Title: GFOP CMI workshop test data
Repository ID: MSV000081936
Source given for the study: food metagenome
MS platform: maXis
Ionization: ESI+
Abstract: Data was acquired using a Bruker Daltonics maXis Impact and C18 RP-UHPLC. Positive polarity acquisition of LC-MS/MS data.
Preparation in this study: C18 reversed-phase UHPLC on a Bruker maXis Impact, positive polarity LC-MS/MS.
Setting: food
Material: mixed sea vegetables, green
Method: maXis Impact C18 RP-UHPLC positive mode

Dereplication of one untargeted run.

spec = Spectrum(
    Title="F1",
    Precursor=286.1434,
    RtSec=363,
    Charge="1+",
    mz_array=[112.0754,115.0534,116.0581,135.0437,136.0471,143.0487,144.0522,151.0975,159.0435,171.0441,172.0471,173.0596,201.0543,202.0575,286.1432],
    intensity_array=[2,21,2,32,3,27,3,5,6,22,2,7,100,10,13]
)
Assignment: Neutral formula C17H19NO3 ([M+H]+); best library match Piperine, SMILES C1CCCN(C(=O)C=CC=Cc2ccc3c(c2)OCO3)C1. Class: Alkaloids and derivatives.
Annotated peaks: 286.1432 = C17H20NO3+ (precursor) | 201.0543 = C12H9O3+ (*C(=O)C=CC=Cc1ccc2c(c1)OCO2) | 173.0596 = C11H9O2+ (*C=CC=Cc1ccc2c(c1)OCO2) | 171.0441 = C11H7O2+ loss of C6H13NO | 159.0435 = C10H7O2+ loss of C7H13NO | 143.0487 = C10H7O+ loss of C7H13NO2 | 135.0437 = C8H7O2+ loss of C9H13NO | 115.0534 = C9H7+ loss of C8H13NO3 | 112.0754 = C6H10NO+ (*C(=O)N1CCCCC1)

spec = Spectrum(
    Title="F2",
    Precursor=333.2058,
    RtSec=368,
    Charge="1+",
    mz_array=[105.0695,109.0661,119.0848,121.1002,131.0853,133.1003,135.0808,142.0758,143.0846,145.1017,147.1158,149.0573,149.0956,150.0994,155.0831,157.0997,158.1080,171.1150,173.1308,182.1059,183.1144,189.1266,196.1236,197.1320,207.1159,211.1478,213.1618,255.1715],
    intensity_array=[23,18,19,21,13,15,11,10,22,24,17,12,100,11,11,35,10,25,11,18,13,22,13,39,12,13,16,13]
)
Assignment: Ion formula C20H29O4+; adduct and structure open. Confidence 1.00.
Annotated peaks: 211.1478 = C16H19+ loss of C4H10O4 | 197.1320 = C15H17+ loss of C5H12O4 | 196.1236 = C15H16+• | 189.1266 = C13H17O+ loss of C7H12O3 | 158.1080 = C12H14+• | 149.0956 = C10H13O+ loss of C10H16O3 | 147.1158 = C11H15+ loss of C9H14O4 | 145.1017 = C11H13+ loss of C9H16O4 | 143.0846 = C11H11+ loss of C9H18O4 | 135.0808 = C9H11O+ loss of C11H18O3 | 133.1003 = C10H13+ | 131.0853 = C10H11+ | 121.1002 = C9H13+ | 119.0848 = C9H11+ | 105.0695 = C8H9+

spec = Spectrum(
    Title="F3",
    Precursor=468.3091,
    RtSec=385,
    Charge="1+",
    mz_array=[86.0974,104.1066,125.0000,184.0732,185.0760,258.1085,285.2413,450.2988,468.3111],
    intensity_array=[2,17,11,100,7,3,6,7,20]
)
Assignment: Fragments are those of a lysophosphatidylcholine. Mass fits LPC 14:0, C22H46NO7P, as [M+H]+.
Annotated peaks: 468.3111 = C22H47NO7P+ (precursor) | 450.2988 = C22H45NO6P+ loss of H2O | 285.2413 = C17H33O3+ loss of C5H14NO4P | 184.0732 = C5H15NO4P+ | 125.0000 = C2H6O4P+ | 104.1066 = C5H14NO+

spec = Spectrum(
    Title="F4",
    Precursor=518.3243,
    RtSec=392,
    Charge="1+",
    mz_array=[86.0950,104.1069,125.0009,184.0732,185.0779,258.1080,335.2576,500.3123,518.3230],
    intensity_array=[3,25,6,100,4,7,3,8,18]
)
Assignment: [M+H]+ of LPC 18:3, C26H48NO7P (rule-based lipid annotation). The chain is known only by its carbons and double bonds.
Annotated peaks: 518.3230 = C26H49NO7P+ (precursor) | 500.3123 = C26H47NO6P+ loss of H2O | 184.0732 = C5H15NO4P+ | 104.1069 = C5H14NO+

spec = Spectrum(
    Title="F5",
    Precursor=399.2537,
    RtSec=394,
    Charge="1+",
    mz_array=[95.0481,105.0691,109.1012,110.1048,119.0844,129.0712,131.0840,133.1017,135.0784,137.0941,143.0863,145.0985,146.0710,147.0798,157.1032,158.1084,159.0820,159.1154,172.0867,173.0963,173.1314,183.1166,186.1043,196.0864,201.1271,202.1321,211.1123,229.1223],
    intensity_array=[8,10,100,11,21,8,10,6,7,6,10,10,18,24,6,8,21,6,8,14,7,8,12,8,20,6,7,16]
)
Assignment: Likely formula C25H34O4 ([M+H]+, ion C25H35O4+). Class: Prenol lipids. Confidence 0.92.
Candidates for C25H34O4 [M+H]+, with the chance of each: Apo-12a(2)-fucoxanthinal, CC(C=O)=CC=CC=C(C)C=CC=C(C)C(=O)CC12OC1(C)CC(O)CC2(C)C 0.30 | CC(C=O)=CC=CC=C(C)C=CC=C(C)C(O)=CC(=O)C1(C)CC(O)CC1(C)C 0.17 | none of these 0.53
Annotated peaks: 229.1223 = C15H17O2+ loss of C10H18O2 | 211.1123 = C15H15O+ loss of C10H20O3 | 201.1271 = C14H17O+ loss of C11H18O3 | 186.1043 = C13H14O+• | 183.1166 = C14H15+ | 173.1314 = C13H17+ | 173.0963 = C12H13O+ | 147.0798 = C10H11O+ | 133.1017 = C10H13+ | 119.0844 = C9H11+ | 109.1012 = C8H13+ | 105.0691 = C8H9+ | 95.0481 = C6H7O+

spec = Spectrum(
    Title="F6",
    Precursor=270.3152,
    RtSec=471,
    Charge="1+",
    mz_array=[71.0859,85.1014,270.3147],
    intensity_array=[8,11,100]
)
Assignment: Ion formula C18H40N+; adduct and structure open. Class: Organonitrogen compounds. Confidence 1.00.
Annotated peaks: 270.3147 = C18H40N+ (precursor) | 85.1014 = C6H13+ loss of C12H27N | 71.0859 = C5H11+ loss of C13H29N

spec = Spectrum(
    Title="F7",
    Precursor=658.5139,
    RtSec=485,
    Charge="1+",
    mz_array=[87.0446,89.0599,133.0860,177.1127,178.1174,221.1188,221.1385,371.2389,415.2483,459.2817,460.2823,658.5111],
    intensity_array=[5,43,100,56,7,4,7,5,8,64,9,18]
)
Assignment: Likely formula C33H68O11 ([M+NH4]+, ion C33H72NO11+). Class: Organooxygen compounds. Confidence 0.92.
Candidates for C33H68O11 [M+NH4]+, with the chance of each: CCCCCCCCCCCC(C)OCCOCCOCCOCCOCCOCCOCCOCCOCCOCCO 0.13 | C13-Alcohol-10-ethoxylate, CCCCCCCCCCCCCOCCOCCOCCOCCOCCOCCOCCOCCOCCOCCO 0.11 | none of these 0.76
Annotated peaks: 658.5111 = C33H72NO11+ (precursor) | 221.1385 = C10H21O5+ | 177.1127 = C8H17O4+ | 133.0860 = C6H13O3+ | 89.0599 = C4H9O2+ | 87.0446 = C4H7O2+

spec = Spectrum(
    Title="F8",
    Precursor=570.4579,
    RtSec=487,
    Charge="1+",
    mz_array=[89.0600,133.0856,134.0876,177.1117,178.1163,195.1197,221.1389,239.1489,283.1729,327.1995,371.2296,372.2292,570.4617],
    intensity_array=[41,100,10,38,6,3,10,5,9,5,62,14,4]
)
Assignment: Likely formula C29H60O9 ([M+NH4]+, ion C29H64NO9+). Confidence 0.94.
Candidates for C29H60O9 [M+NH4]+, with the chance of each: CCCCCCCCCCCC(C)OCCOCCOCCOCCOCCOCCOCCOCCO 0.26 | CCCCCCCCCCCCCOCCOCCOCCOCCOCCOCCOCCOCCO 0.14 | CCCCCCCCCCC(CC)OCCOCCOCCOCCOCCOCCOCCOCCO (in silico) 0.04 | CCCCCCC(CCCCCC)OCCOCCOCCOCCOCCOCCOCCOCCO (in silico) 0.03 | none of these 0.53
Annotated peaks: 570.4617 = C29H64NO9+ (precursor) | 327.1995 = C14H31O8+ | 239.1489 = C10H23O6+ | 221.1389 = C10H21O5+ | 177.1117 = C8H17O4+ | 133.0856 = C6H13O3+ | 89.0600 = C4H9O2+

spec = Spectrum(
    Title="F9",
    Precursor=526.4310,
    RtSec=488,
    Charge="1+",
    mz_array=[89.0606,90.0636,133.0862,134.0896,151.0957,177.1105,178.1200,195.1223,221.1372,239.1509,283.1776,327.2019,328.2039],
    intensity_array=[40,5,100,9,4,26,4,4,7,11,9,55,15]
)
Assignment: Likely formula C27H56O8 ([M+NH4]+, ion C27H60NO8+). Class: Organooxygen compounds. Confidence 0.97.
Candidates for C27H56O8 [M+NH4]+, with the chance of each: CCCCCCCCCCCCCOCCOCCOCCOCCOCCOCCOCCO 0.19 | CCCCCCCCCCCC(C)OCCOCCOCCOCCOCCOCCOCCO (in silico) 0.10 | none of these 0.71
Annotated peaks: 327.2019 = C14H31O8+ loss of C13H29N | 239.1509 = C13H21NO3+• | 195.1223 = C8H19O5+ | 151.0957 = C6H15O4+

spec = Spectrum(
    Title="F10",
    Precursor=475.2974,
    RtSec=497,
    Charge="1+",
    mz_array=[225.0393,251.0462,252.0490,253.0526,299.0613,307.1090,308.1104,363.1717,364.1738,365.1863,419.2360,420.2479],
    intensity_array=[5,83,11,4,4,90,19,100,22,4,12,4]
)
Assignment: Likely formula C28H43O4P ([M+H]+, ion C28H44O4P+). Class: Organic phosphoric acids and derivatives. Confidence 0.90.
Candidates for C28H43O4P [M+H]+, with the chance of each: bis(2,4-ditert-butylphenyl) hydrogen phosphate, CC(C)(C)c1ccc(OP(=O)(O)Oc2ccc(C(C)(C)C)cc2C(C)(C)C)c(C(C)(C)C)c1 0.30 | bis(2,6-ditert-butylphenyl) hydrogen phosphate, CC(C)(C)c1cccc(C(C)(C)C)c1OP(=O)(O)Oc1c(C(C)(C)C)cccc1C(C)(C)C 0.07 | CC(C)(C)CC(C)(C)c1ccc(OP(=O)(O)Oc2ccc(C(C)(C)CC(C)(C)C)cc2)cc1 0.04 | bis(3,5-ditert-butylphenyl) hydrogen phosphate, CC(C)(C)c1cc(OP(=O)(O)Oc2cc(C(C)(C)C)cc(C(C)(C)C)c2)cc(C(C)(C)C)c1 0.03 | none of these 0.56
Annotated peaks: 365.1863 = C20H30O4P+ loss of C8H14 | 363.1717 = C20H28O4P+ loss of C8H16 | 307.1090 = C16H20O4P+ loss of C12H24 | 251.0462 = C12H12O4P+

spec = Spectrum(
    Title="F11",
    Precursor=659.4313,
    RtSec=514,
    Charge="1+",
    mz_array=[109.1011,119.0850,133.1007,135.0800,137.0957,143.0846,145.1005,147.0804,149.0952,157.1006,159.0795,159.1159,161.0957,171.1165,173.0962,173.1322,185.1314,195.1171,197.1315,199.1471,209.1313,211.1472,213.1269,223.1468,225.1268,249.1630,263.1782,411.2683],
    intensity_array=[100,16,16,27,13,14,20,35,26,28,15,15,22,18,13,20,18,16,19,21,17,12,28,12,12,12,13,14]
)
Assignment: Neutral formula C42H58O6 ([M+H]+); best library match Fucoxanthin, SMILES OC1CC(C)(C)C2(CC(=O)C(C)=CC=CC(C)=CC=CC=C(C)C=CC=C(C)C=C=C3C(C)(C)CC(OC(C)=O)CC3(C)O)OC2(C)C1. Class: Lipids and lipid-like molecules / Prenol lipids.
Annotated peaks: 263.1782 = C20H23+ | 249.1630 = C19H21+ | 225.1268 = C16H17O+ | 223.1468 = C17H19+ | 213.1269 = C15H17O+ | 211.1472 = C16H19+ | 209.1313 = C16H17+ | 199.1471 = C15H19+ | 197.1315 = C15H17+ | 195.1171 = C15H15+ | 185.1314 = C14H17+ | 173.1322 = C13H17+ | 173.0962 = C12H13O+ | 171.1165 = C13H15+ | 161.0957 = C11H13O+ | 159.1159 = C12H15+ | 159.0795 = C11H11O+ | 157.1006 = C12H13+ | 149.0952 = C10H13O+ | 147.0804 = C10H11O+ | 145.1005 = C11H13+ | 143.0846 = C11H11+ | 137.0957 = C9H13O+ | 135.0800 = C9H11O+ | 133.1007 = C10H13+ | 119.0850 = C9H11+ | 109.1011 = C8H13+

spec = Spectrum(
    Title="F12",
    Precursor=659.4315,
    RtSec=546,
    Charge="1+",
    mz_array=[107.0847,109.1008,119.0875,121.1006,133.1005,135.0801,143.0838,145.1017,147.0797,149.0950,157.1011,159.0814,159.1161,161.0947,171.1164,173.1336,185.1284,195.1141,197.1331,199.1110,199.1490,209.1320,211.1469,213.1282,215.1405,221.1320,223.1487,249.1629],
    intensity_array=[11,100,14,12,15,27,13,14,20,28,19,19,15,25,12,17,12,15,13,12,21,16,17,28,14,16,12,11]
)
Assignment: C42H58O6, seen as [M+H]+. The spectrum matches Fucoxanthin, CC(=O)OC1CC(C)(C)C(=C=CC(C)=CC=CC(C)=CC=CC=C(C)C=CC=C(C)C(=O)CC23OC2(C)CC(O)CC3(C)C)C(C)(O)C1 (MSI level 2).
Annotated peaks: 249.1629 = C19H21+ | 223.1487 = C17H19+ | 221.1320 = C17H17+ | 211.1469 = C16H19+ | 209.1320 = C16H17+ | 199.1110 = C14H15O+ | 197.1331 = C15H17+ | 171.1164 = C13H15+ | 159.1161 = C12H15+ | 157.1011 = C12H13+ | 149.0950 = C10H13O+ | 147.0797 = C10H11O+ | 145.1017 = C11H13+ | 135.0801 = C9H11O+ | 133.1005 = C10H13+ | 121.1006 = C9H13+ | 109.1008 = C8H13+ | 107.0847 = C8H11+

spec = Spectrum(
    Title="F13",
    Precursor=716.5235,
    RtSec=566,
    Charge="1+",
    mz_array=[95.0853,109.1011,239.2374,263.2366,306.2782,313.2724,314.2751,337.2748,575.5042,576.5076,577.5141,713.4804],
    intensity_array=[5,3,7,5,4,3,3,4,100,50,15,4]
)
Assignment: [M+H]+ of PE 34:2, C39H74NO8P (rule-based lipid annotation).
Annotated peaks: 575.5042 = C37H67O4+ loss of C2H8NO4P | 306.2782 = C20H36NO+ | 263.2366 = C18H31O+ | 239.2374 = C16H31O+ | 95.0853 = C7H11+

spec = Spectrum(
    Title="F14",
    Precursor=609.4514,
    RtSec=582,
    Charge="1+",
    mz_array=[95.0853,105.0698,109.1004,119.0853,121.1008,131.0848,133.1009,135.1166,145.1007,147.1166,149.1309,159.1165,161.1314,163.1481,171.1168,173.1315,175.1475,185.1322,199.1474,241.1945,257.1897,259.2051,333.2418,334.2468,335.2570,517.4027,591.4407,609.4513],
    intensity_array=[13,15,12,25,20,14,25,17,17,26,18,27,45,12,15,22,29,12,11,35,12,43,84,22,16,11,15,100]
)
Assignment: Tentative composition C39H61O5+.
Annotated peaks: 609.4513 = C39H61O5+ (precursor) | 591.4407 = C39H59O4+ loss of H2O | 517.4027 = C36H53O2+ loss of C3H8O3 | 335.2570 = C21H35O3+ | 333.2418 = C21H33O3+ | 259.2051 = C18H27O+ | 257.1897 = C18H25O+ | 241.1945 = C18H25+ | 199.1474 = C15H19+ | 185.1322 = C14H17+ | 175.1475 = C13H19+ | 173.1315 = C13H17+ | 171.1168 = C13H15+ | 163.1481 = C12H19+ | 161.1314 = C12H17+ | 159.1165 = C12H15+ | 147.1166 = C11H15+ | 145.1007 = C11H13+ | 135.1166 = C10H15+ | 133.1009 = C10H13+ | 131.0848 = C10H11+ | 121.1008 = C9H13+ | 119.0853 = C9H11+ | 109.1004 = C8H13+ | 105.0698 = C8H9+ | 95.0853 = C7H11+

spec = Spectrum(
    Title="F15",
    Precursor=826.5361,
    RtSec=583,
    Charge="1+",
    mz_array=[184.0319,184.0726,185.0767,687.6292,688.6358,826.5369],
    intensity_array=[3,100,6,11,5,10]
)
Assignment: Lipid: PC 40:10 (C48H76NO8P, [M+H]+).
Annotated peaks: 826.5369 = C48H77NO8P+ (precursor) | 184.0726 = C5H15NO4P+

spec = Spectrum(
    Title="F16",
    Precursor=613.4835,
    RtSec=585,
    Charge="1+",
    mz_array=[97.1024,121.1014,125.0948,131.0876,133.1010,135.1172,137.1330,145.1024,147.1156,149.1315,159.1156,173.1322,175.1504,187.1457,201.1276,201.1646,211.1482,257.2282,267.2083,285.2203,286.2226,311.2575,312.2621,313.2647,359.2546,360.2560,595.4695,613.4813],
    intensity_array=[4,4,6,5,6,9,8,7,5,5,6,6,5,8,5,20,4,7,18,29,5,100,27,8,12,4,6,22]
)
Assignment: Likely formula C39H64O5 ([M+H]+, ion C39H65O5+). Class: Glycerolipids. Confidence 0.92.
Annotated peaks: 613.4813 = C39H65O5+ (precursor) | 595.4695 = C39H63O4+ loss of H2O | 311.2575 = C19H35O3+ | 285.2203 = C20H29O+ | 211.1482 = C16H19+ | 201.1276 = C14H17O+ | 173.1322 = C13H17+ | 159.1156 = C12H15+ | 149.1315 = C11H17+ | 147.1156 = C11H15+ | 137.1330 = C10H17+ | 135.1172 = C10H15+ | 133.1010 = C10H13+ | 125.0948 = C8H13O+ | 121.1014 = C9H13+

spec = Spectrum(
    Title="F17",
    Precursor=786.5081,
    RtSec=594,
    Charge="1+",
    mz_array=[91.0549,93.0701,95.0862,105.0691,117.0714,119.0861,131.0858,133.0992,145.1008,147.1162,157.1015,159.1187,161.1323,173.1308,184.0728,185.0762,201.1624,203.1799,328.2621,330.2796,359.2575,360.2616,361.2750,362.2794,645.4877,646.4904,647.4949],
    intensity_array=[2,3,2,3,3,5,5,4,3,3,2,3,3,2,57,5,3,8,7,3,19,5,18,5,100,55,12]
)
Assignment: Ion formula C45H73NO8P+; adduct and structure open. Class: Glycerophospholipids. Confidence 0.97.
Annotated peaks: 645.4877 = C43H65O4+ loss of C2H8NO4P | 359.2575 = C23H35O3+ | 328.2621 = C22H34NO+ | 203.1799 = C15H23+ | 184.0728 = C5H15NO4P+ | 131.0858 = C10H11+ | 119.0861 = C9H11+

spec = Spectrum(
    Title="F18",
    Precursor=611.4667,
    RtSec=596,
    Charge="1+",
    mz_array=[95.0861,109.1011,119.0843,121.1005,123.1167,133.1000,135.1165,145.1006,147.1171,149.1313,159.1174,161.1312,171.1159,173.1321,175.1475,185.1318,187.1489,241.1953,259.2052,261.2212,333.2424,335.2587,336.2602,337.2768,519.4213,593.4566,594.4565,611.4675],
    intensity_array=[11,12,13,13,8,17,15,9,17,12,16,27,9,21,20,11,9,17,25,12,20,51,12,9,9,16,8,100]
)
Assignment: Ion formula C39H63O5+; adduct and structure open. Confidence 0.99.
Annotated peaks: 611.4675 = C39H63O5+ (precursor) | 593.4566 = C39H61O4+ loss of H2O | 519.4213 = C36H55O2+ loss of C3H8O3 | 335.2587 = C21H35O3+ | 333.2424 = C21H33O3+ | 261.2212 = C18H29O+ | 259.2052 = C18H27O+ | 241.1953 = C18H25+ | 185.1318 = C14H17+ | 175.1475 = C13H19+ | 173.1321 = C13H17+ | 171.1159 = C13H15+ | 161.1312 = C12H17+ | 159.1174 = C12H15+ | 149.1313 = C11H17+ | 147.1171 = C11H15+ | 145.1006 = C11H13+ | 135.1165 = C10H15+ | 133.1000 = C10H13+ | 123.1167 = C9H15+ | 121.1005 = C9H13+ | 119.0843 = C9H11+ | 109.1011 = C8H13+ | 95.0861 = C7H11+

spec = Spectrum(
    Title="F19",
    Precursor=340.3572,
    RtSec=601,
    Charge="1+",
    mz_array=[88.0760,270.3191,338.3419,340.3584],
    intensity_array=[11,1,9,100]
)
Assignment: Likely formula C22H45NO ([M+H]+, ion C22H46NO+). Confidence 0.98.
Candidates for C22H45NO [M+H]+, with the chance of each: N-octadecylbutanamide, CCCCCCCCCCCCCCCCCCNC(=O)CCC 0.11 | 4-octadecylmorpholine, CCCCCCCCCCCCCCCCCCN1CCOCC1 0.06 | 2-methyl-N-octadecylpropanamide, CCCCCCCCCCCCCCCCCCNC(=O)C(C)C 0.03 | none of these 0.80
Annotated peaks: 340.3584 = C22H46NO+ (precursor) | 88.0760 = C4H10NO+

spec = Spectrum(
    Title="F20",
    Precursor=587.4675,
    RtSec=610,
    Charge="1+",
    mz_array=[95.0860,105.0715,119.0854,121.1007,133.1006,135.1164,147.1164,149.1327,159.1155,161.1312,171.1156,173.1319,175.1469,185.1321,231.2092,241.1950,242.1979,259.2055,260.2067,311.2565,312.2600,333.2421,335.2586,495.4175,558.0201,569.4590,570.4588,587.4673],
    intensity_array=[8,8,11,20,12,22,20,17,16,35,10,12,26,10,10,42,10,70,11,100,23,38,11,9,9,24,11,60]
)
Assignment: Tentative composition C37H63O5+.
Annotated peaks: 587.4673 = C37H63O5+ (precursor) | 495.4175 = C34H55O2+ loss of C3H8O3 | 335.2586 = C21H35O3+ | 333.2421 = C21H33O3+ | 311.2565 = C19H35O3+ | 259.2055 = C18H27O+ | 241.1950 = C18H25+ | 231.2092 = C17H27+ | 185.1321 = C14H17+ | 175.1469 = C13H19+ | 173.1319 = C13H17+ | 171.1156 = C13H15+ | 161.1312 = C12H17+ | 159.1155 = C12H15+ | 149.1327 = C11H17+ | 147.1164 = C11H15+ | 135.1164 = C10H15+ | 133.1006 = C10H13+ | 121.1007 = C9H13+ | 119.0854 = C9H11+ | 95.0860 = C7H11+
